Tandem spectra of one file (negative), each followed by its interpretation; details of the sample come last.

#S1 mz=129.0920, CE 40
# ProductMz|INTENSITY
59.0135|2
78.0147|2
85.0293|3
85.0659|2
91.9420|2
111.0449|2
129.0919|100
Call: C7H13O2-; most likely C7H14O2 as [M-H]-. No structure assigned. Class: Fatty Acyls. Estimated probability 0.94. RT = 24.9 min.
Possible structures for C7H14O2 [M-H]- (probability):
  3,4-dimethyl valeric acid, CC(C)C(C)CC(=O)O (0.11)
  CCCC(C)CC(=O)O (0.03)
  other (0.86)
Assigned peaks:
  m/z 129.0919 C7H13O2- (precursor)
  m/z 85.0659 C5H9O- (loss of C2H4O)
  m/z 85.0293 C4H5O2- (loss of C3H8)
  m/z 59.0135 C2H3O2- (loss of C5H10)

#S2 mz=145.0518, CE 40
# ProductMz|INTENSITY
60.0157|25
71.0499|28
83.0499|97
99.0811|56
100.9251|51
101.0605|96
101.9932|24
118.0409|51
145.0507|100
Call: Composition C6H9O4-; not identified further. Estimated probability 0.92. RT = 25.1 min.
Assigned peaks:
  m/z 145.0507 C6H9O4- (precursor)
  m/z 101.0605 C5H9O2- (loss of CO2)
  m/z 83.0499 C5H7O- (loss of CH2O3)
  m/z 71.0499 C4H7O- (loss of C2H2O3)

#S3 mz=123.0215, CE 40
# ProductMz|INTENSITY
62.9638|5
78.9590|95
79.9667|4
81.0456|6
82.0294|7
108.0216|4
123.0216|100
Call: C3H8O3P-; most likely C3H9O3P as [M-H]-. No structure assigned. Class: Organic phosphonic acids and derivatives. Estimated probability 0.97. RT = 25.0 min.
Possible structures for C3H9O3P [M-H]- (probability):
  propylphosphonic acid, CCCP(=O)(O)O (0.28)
  propan-2-ylphosphonic acid, CC(C)P(=O)(O)O (0.09)
  other (0.63)
Assigned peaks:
  m/z 123.0216 C3H8O3P- (precursor)
  m/z 78.9590 O3P- (loss of C3H8)

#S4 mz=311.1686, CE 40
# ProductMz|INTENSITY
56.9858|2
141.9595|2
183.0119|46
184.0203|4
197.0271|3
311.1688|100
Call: C17H27O3S-; most likely C17H28O3S as [M-H]-. No structure assigned. Class: Benzene and substituted derivatives. Estimated probability 0.98. RT = 25.0 min.
Possible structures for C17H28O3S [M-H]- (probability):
  4-undecan-3-ylbenzenesulfonic acid, CCCCCCCCC(CC)c1ccc(S(=O)(=O)O)cc1 (0.13)
  4-undecan-6-ylbenzenesulfonic acid, CCCCCC(CCCCC)c1ccc(S(=O)(=O)O)cc1 (0.11)
  C11-LAS, CCCCCCC(CCCC)c1ccc(S(=O)(=O)O)cc1 (0.07)
  4-undecan-2-ylbenzenesulfonic acid, CCCCCCCCCC(C)c1ccc(S(=O)(=O)O)cc1 (0.07)
  other (0.62)
Assigned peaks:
  m/z 311.1688 C17H27O3S- (precursor)
  m/z 197.0271 C9H9O3S-
  m/z 183.0119 C8H7O3S-

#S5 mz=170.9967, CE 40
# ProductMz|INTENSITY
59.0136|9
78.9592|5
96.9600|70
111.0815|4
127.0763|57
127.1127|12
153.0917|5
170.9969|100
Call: Composition C3H7O6S-; not identified further. Class: Organic sulfuric acids and derivatives. Estimated probability 0.91. RT = 24.8 min.
Assigned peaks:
  m/z 170.9969 C3H7O6S- (precursor)
  m/z 96.9600 HO4S- (loss of C3H6O2)
  m/z 59.0136 C2H3O2-

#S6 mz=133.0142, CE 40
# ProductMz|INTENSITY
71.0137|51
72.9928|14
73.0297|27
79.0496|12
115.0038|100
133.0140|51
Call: Composition C4H5O5-; not identified further. Estimated probability 1.00. RT = 25.0 min.
Assigned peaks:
  m/z 133.0140 C4H5O5- (precursor)
  m/z 115.0038 C4H3O4- (loss of H2O)
  m/z 72.9928 C2HO3- (loss of C2H4O2)
  m/z 71.0137 C3H3O2- (loss of CH2O3)

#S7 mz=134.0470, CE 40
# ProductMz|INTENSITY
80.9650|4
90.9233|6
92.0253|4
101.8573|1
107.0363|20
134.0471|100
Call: Composition C5H4N5-; not identified further. Estimated probability 1.00. RT = 24.8 min.
Assigned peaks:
  m/z 134.0471 C5H4N5- (precursor)
  m/z 107.0363 C4H3N4- (loss of HCN)
  m/z 92.0253 C4H2N3- (loss of CH2N2)

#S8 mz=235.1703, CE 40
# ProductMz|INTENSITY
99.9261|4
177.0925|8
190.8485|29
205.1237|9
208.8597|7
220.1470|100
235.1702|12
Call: C15H23O2-; most likely C15H24O2 as [M-H]-. No structure assigned. Class: Phenols. Estimated probability 0.99. RT = 24.9 min.
Possible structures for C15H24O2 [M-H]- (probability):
  2,6-di-tert-butyl-4-methoxyphenol, COc1cc(C(C)(C)C)c(O)c(C(C)(C)C)c1 (0.31)
  2,5-Di-tert-butyl-4-methoxyphenol, COc1cc(C(C)(C)C)c(O)cc1C(C)(C)C (0.16)
  other (0.53)
Assigned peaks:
  m/z 235.1702 C15H23O2- (precursor)
  m/z 220.1470 C14H20O2-•
  m/z 205.1237 C13H17O2- (loss of C2H6)
  m/z 177.0925 C11H13O2- (loss of C4H10)

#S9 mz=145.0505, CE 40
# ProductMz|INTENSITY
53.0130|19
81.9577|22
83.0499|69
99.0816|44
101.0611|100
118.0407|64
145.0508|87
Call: Composition C6H9O4-; not identified further. Class: Fatty Acyls. Estimated probability 1.00. RT = 25.0 min.
Assigned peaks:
  m/z 145.0508 C6H9O4- (precursor)
  m/z 101.0611 C5H9O2- (loss of CO2)
  m/z 83.0499 C5H7O- (loss of CH2O3)

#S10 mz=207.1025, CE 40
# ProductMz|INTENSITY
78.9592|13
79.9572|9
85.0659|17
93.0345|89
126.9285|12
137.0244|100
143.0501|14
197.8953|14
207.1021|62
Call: C12H15O3-; most likely C12H16O3 as [M-H]-. No structure assigned. Class: Benzene and substituted derivatives. Estimated probability 1.00. RT = 24.8 min.
Possible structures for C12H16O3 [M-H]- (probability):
  Isoamyl salicylate, CC(C)CCOC(=O)c1ccccc1O (0.36)
  Amyl salicylate, CCCCCOC(=O)c1ccccc1O (0.21)
  2-methylbutyl 2-hydroxybenzoate, CCC(C)COC(=O)c1ccccc1O (0.04)
  other (0.39)
Assigned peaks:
  m/z 207.1021 C12H15O3- (precursor)
  m/z 143.0501 C10H7O- (loss of C2H8O2)
  m/z 137.0244 C7H5O3- (loss of C5H10)
  m/z 93.0345 C6H5O-
  m/z 85.0659 C5H9O-

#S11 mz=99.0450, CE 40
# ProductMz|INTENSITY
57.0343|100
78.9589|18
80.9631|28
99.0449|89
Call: C5H7O2-; most likely C5H8O2 as [M-H]-. No structure assigned. Class: Organooxygen compounds. Estimated probability 0.98. RT = 24.7 min.
Possible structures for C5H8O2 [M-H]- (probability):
  penta-1,4-diene-2,4-diol, C=C(O)CC(=C)O (0.30)
  other (0.70)
Assigned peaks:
  m/z 99.0449 C5H7O2- (precursor)
  m/z 57.0343 C3H5O- (loss of C2H2O)

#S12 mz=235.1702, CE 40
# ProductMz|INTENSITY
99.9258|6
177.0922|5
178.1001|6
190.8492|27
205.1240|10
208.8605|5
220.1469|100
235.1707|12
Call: C15H23O2-; most likely C15H24O2 as [M-H]-. No structure assigned. Class: Phenols. Estimated probability 1.00. RT = 25.1 min.
Possible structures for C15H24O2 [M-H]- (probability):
  2,6-di-tert-butyl-4-methoxyphenol, COc1cc(C(C)(C)C)c(O)c(C(C)(C)C)c1 (0.31)
  2,5-Di-tert-butyl-4-methoxyphenol, COc1cc(C(C)(C)C)c(O)cc1C(C)(C)C (0.16)
  other (0.53)
Assigned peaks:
  m/z 235.1707 C15H23O2- (precursor)
  m/z 220.1469 C14H20O2-•
  m/z 205.1240 C13H17O2- (loss of C2H6)
  m/z 177.0922 C11H13O2- (loss of C4H10)

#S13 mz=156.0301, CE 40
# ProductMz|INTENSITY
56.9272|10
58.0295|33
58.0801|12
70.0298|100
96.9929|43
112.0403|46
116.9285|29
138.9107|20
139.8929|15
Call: Composition C6H6NO4-; not identified further. Estimated probability 1.00. RT = 24.9 min.
Assigned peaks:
  m/z 112.0403 C5H6NO2- (loss of CO2)
  m/z 96.9929 C4HO3- (loss of C2H5NO)
  m/z 70.0298 C3H4NO- (loss of C3H2O3)
  m/z 58.0295 C2H4NO- (loss of C4H2O3)

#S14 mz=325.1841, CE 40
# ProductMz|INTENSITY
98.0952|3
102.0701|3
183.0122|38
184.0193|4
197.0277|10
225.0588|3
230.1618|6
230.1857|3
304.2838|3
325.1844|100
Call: C18H29O3S-; most likely C18H30O3S as [M-H]-. No structure assigned. Class: Benzene and substituted derivatives. Estimated probability 0.94. RT = 25.0 min.
Possible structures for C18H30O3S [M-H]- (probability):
  4-dodecan-6-ylbenzenesulfonic acid, CCCCCCC(CCCCC)c1ccc(S(=O)(=O)O)cc1 (0.24)
  4-dodecan-3-ylbenzenesulfonic acid, CCCCCCCCCC(CC)c1ccc(S(=O)(=O)O)cc1 (0.13)
  4-dodecan-5-ylbenzenesulfonic acid, CCCCCCCC(CCCC)c1ccc(S(=O)(=O)O)cc1 (0.11)
  Dodecylbenzenesulfonic acid, CCCCCCCCCCCCc1ccc(S(=O)(=O)O)cc1 (0.05)
  4-dodecan-4-ylbenzenesulfonic acid, CCCCCCCCC(CCC)c1ccc(S(=O)(=O)O)cc1 (0.04)
  other (0.43)
Assigned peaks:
  m/z 325.1844 C18H29O3S- (precursor)
  m/z 225.0588 C11H13O3S-
  m/z 197.0277 C9H9O3S-
  m/z 184.0193 C8H8O3S-•
  m/z 183.0122 C8H7O3S-

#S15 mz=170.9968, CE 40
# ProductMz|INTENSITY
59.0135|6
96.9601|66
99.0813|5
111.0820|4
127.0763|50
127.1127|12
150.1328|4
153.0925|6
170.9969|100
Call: Composition C3H7O6S-; not identified further. Class: Organic sulfuric acids and derivatives. Estimated probability 0.91. RT = 25.0 min.
Assigned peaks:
  m/z 170.9969 C3H7O6S- (precursor)
  m/z 96.9601 HO4S- (loss of C3H6O2)
  m/z 59.0135 C2H3O2-

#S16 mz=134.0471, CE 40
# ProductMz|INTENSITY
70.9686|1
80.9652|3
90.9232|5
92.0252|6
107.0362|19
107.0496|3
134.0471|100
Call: Composition C5H4N5-; not identified further. Estimated probability 1.00. RT = 25.2 min.
Assigned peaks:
  m/z 134.0471 C5H4N5- (precursor)
  m/z 107.0362 C4H3N4- (loss of HCN)
  m/z 92.0252 C4H2N3- (loss of CH2N2)

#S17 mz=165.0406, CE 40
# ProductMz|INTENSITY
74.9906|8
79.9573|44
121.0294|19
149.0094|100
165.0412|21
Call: Not annotated. RT = 24.7 min

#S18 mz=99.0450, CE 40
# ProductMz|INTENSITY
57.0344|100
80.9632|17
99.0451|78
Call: C5H7O2-; most likely C5H8O2 as [M-H]-. No structure assigned. Estimated probability 0.97. RT = 24.9 min.
Possible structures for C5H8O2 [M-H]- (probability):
  penta-1,4-diene-2,4-diol, C=C(O)CC(=C)O (0.30)
  other (0.70)
Assigned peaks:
  m/z 99.0451 C5H7O2- (precursor)
  m/z 57.0344 C3H5O- (loss of C2H2O)

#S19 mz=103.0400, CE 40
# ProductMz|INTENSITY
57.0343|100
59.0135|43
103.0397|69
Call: Composition C4H7O3-; not identified further. Estimated probability 1.00. RT = 25.1 min.
Assigned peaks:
  m/z 103.0397 C4H7O3- (precursor)
  m/z 59.0135 C2H3O2- (loss of C2H4O)
  m/z 57.0343 C3H5O- (loss of CH2O2)

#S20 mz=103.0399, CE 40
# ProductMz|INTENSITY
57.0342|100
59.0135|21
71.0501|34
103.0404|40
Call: Composition C4H7O3-; not identified further. Estimated probability 1.00. RT = 24.8 min.
Assigned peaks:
  m/z 103.0404 C4H7O3- (precursor)
  m/z 59.0135 C2H3O2- (loss of C2H4O)
  m/z 57.0342 C3H5O- (loss of CH2O2)

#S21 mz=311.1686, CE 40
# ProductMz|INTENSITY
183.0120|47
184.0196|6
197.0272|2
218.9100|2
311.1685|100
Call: C17H27O3S-; most likely C17H28O3S as [M-H]-. No structure assigned. Class: Benzene and substituted derivatives. Estimated probability 0.99. RT = 24.8 min.
Possible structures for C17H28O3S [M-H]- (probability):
  4-undecan-3-ylbenzenesulfonic acid, CCCCCCCCC(CC)c1ccc(S(=O)(=O)O)cc1 (0.13)
  4-undecan-6-ylbenzenesulfonic acid, CCCCCC(CCCCC)c1ccc(S(=O)(=O)O)cc1 (0.11)
  C11-LAS, CCCCCCC(CCCC)c1ccc(S(=O)(=O)O)cc1 (0.07)
  4-undecan-2-ylbenzenesulfonic acid, CCCCCCCCCC(C)c1ccc(S(=O)(=O)O)cc1 (0.07)
  other (0.62)
Assigned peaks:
  m/z 311.1685 C17H27O3S- (precursor)
  m/z 197.0272 C9H9O3S-
  m/z 184.0196 C8H8O3S-•
  m/z 183.0120 C8H7O3S-

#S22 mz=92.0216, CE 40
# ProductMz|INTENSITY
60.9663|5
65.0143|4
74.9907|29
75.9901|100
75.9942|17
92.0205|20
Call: Unassigned. RT = 25.0 min

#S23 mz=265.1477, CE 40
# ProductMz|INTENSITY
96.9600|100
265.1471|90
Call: C12H25O4S-; most likely C12H26O4S as [M-H]-. No structure assigned. Class: Organic sulfuric acids and derivatives. Estimated probability 0.93. RT = 25.1 min.
Possible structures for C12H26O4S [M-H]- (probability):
  Dodecyl sulfate, CCCCCCCCCCCCOS(=O)(=O)O (0.30)
  dodecan-5-yl hydrogen sulfate, CCCCCCCC(CCCC)OS(=O)(=O)O (0.04)
  2-butyloctyl hydrogen sulfate, CCCCCCC(CCCC)COS(=O)(=O)O (0.04)
  dodecan-4-yl hydrogen sulfate, CCCCCCCCC(CCC)OS(=O)(=O)O (0.04)
  2-methylundecyl hydrogen sulfate, CCCCCCCCCC(C)COS(=O)(=O)O (0.03)
  other (0.55)
Assigned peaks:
  m/z 265.1471 C12H25O4S- (precursor)
  m/z 96.9600 HO4S-

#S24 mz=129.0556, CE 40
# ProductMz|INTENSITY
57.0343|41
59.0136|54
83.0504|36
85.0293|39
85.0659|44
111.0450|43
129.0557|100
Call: Composition C6H9O3-; not identified further. Estimated probability 1.00. RT = 25.2 min.
Assigned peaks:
  m/z 129.0557 C6H9O3- (precursor)
  m/z 111.0450 C6H7O2- (loss of H2O)
  m/z 85.0659 C5H9O- (loss of CO2)
  m/z 85.0293 C4H5O2- (loss of C2H4O)
  m/z 83.0504 C5H7O- (loss of CH2O2)
  m/z 59.0136 C2H3O2- (loss of C4H6O)
  m/z 57.0343 C3H5O- (loss of C3H4O2)

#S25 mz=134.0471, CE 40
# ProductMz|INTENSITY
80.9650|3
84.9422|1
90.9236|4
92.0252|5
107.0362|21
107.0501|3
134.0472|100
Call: Composition C5H4N5-; not identified further. Estimated probability 1.00. RT = 25.0 min.
Assigned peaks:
  m/z 134.0472 C5H4N5- (precursor)
  m/z 107.0362 C4H3N4- (loss of HCN)
  m/z 92.0252 C4H2N3- (loss of CH2N2)

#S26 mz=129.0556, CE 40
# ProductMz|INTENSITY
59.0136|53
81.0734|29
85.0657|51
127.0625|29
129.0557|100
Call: Composition C6H9O3-; not identified further. Estimated probability 0.99. RT = 25.0 min.
Assigned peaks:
  m/z 129.0557 C6H9O3- (precursor)
  m/z 85.0657 C5H9O- (loss of CO2)
  m/z 59.0136 C2H3O2- (loss of C4H6O)

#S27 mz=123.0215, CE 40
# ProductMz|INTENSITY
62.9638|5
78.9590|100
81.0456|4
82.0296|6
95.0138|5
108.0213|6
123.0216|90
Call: C3H8O3P-; most likely C3H9O3P as [M-H]-. No structure assigned. Class: Organic phosphonic acids and derivatives. Estimated probability 0.97. RT = 24.9 min.
Possible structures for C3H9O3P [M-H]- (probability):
  propylphosphonic acid, CCCP(=O)(O)O (0.28)
  propan-2-ylphosphonic acid, CC(C)P(=O)(O)O (0.09)
  other (0.63)
Assigned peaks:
  m/z 123.0216 C3H8O3P- (precursor)
  m/z 78.9590 O3P- (loss of C3H8)

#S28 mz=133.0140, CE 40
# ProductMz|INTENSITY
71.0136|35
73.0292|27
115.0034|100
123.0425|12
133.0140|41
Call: Composition C4H5O5-; not identified further. Estimated probability 1.00. RT = 24.8 min.
Assigned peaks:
  m/z 133.0140 C4H5O5- (precursor)
  m/z 115.0034 C4H3O4- (loss of H2O)
  m/z 71.0136 C3H3O2- (loss of CH2O3)

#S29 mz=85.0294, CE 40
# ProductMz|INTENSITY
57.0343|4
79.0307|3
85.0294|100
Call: Composition C4H5O2-; not identified further. Another ion of the same compound would help confirm this. Estimated probability 0.98. RT = 25.2 min.
Assigned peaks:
  m/z 85.0294 C4H5O2- (precursor)
  m/z 57.0343 C3H5O- (loss of CO)

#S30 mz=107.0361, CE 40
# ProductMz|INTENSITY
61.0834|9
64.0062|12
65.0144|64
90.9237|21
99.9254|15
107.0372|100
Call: C4H3N4-; most likely C4H4N4 as [M-H]-. No structure assigned. Estimated probability 0.97. RT = 25.1 min.
Assigned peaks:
  m/z 107.0372 C4H3N4- (precursor)
  m/z 65.0144 C3HN2- (loss of CH2N2)
  m/z 64.0062 C3N2-•

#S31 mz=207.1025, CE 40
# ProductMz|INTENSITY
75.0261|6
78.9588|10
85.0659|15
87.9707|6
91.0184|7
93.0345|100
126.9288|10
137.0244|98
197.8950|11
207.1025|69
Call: C12H15O3-; most likely C12H16O3 as [M-H]-. No structure assigned. Class: Benzene and substituted derivatives. Estimated probability 1.00. RT = 25.0 min.
Possible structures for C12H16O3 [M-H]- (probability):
  Isoamyl salicylate, CC(C)CCOC(=O)c1ccccc1O (0.36)
  Amyl salicylate, CCCCCOC(=O)c1ccccc1O (0.21)
  2-methylbutyl 2-hydroxybenzoate, CCC(C)COC(=O)c1ccccc1O (0.04)
  other (0.39)
Assigned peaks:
  m/z 207.1025 C12H15O3- (precursor)
  m/z 137.0244 C7H5O3- (loss of C5H10)
  m/z 93.0345 C6H5O-
  m/z 85.0659 C5H9O-

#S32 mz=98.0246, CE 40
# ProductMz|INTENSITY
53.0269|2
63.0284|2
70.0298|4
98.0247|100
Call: Composition C4H4NO2-; not identified further. Estimated probability 1.00. RT = 25.1 min.
Assigned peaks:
  m/z 98.0247 C4H4NO2- (precursor)
  m/z 70.0298 C3H4NO- (loss of CO)

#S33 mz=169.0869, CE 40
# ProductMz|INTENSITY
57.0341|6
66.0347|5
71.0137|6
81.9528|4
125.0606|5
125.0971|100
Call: C9H13O3-; most likely C9H14O3 as [M-H]-. No structure assigned. Estimated probability 0.96. RT = 24.9 min.
Possible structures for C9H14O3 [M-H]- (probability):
  CC(=O)C1CC(C(=O)O)C1(C)C (0.07)
  2,2-dimethyl-4-oxocyclohexane-1-carboxylic acid, CC1(C)CC(=O)CCC1C(=O)O (0.07)
  3,3-dimethyl-4-oxocyclohexane-1-carboxylic acid, CC1(C)CC(C(=O)O)CCC1=O (0.05)
  2,2-dimethyl-5-oxocyclohexane-1-carboxylic acid, CC1(C)CCC(=O)CC1C(=O)O (0.04)
  1-methyl-2-oxabicyclo[2.2.2]octane-3-carboxylic acid, CC12CCC(CC1)C(C(=O)O)O2 (0.03)
  other (0.74)
Assigned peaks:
  m/z 125.0971 C8H13O- (loss of CO2)
  m/z 125.0606 C7H9O2- (loss of C2H4O)
  m/z 71.0137 C3H3O2- (loss of C6H10O)
  m/z 57.0341 C3H5O-

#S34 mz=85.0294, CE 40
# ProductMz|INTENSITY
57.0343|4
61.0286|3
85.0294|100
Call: Composition C4H5O2-; not identified further. Another ion of the same compound would help confirm this. Estimated probability 0.98. RT = 24.8 min.
Assigned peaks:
  m/z 85.0294 C4H5O2- (precursor)
  m/z 57.0343 C3H5O- (loss of CO)

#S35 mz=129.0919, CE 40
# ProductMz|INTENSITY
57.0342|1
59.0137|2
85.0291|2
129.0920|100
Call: C7H13O2-; most likely C7H14O2 as [M-H]-. No structure assigned. Estimated probability 0.93. RT = 24.7 min.
Assigned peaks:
  m/z 129.0920 C7H13O2- (precursor)
  m/z 85.0291 C4H5O2- (loss of C3H8)
  m/z 59.0137 C2H3O2- (loss of C5H10)
  m/z 57.0342 C3H5O- (loss of C4H8O)

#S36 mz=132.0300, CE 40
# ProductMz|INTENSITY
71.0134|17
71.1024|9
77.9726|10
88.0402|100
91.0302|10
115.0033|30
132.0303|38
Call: Composition C4H6NO4-; not identified further. Class: Carboxylic acids and derivatives. Estimated probability 1.00. RT = 24.9 min.
Assigned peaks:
  m/z 132.0303 C4H6NO4- (precursor)
  m/z 115.0033 C4H3O4- (loss of NH3)
  m/z 88.0402 C3H6NO2- (loss of CO2)
  m/z 71.0134 C3H3O2- (loss of CH3NO2)

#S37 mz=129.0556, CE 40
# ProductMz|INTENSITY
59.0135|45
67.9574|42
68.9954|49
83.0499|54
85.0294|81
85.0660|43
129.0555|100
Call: Composition C6H9O3-; not identified further. Estimated probability 1.00. RT = 24.9 min.
Assigned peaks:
  m/z 129.0555 C6H9O3- (precursor)
  m/z 85.0660 C5H9O- (loss of CO2)
  m/z 85.0294 C4H5O2- (loss of C2H4O)
  m/z 83.0499 C5H7O- (loss of CH2O2)
  m/z 59.0135 C2H3O2- (loss of C4H6O)

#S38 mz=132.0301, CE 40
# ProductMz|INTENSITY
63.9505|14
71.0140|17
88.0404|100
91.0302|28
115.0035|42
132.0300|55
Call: Composition C4H6NO4-; not identified further. Class: Carboxylic acids and derivatives. Estimated probability 1.00. RT = 25.1 min.
Assigned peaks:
  m/z 132.0300 C4H6NO4- (precursor)
  m/z 115.0035 C4H3O4- (loss of NH3)
  m/z 88.0404 C3H6NO2- (loss of CO2)
  m/z 71.0140 C3H3O2- (loss of CH3NO2)

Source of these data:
MS platform: Thermo Q Exactive HF-X Orbitrap
Study design: Untargeted metabolomics of mouse cortex and hippocampus compares normal daily sleep, rebound sleep after gentle sleep deprivation, and sickness sleep after LPS injection. All samples were collected at the same time of day to remove circadian effects.
Sample: method: data-dependent MS/MS, negative mode; run type: pooled QC; material: Brain; chromatography: HILIC; SeQuant ZIC- pHILIC (150 x 2.1mm,5um)
Project: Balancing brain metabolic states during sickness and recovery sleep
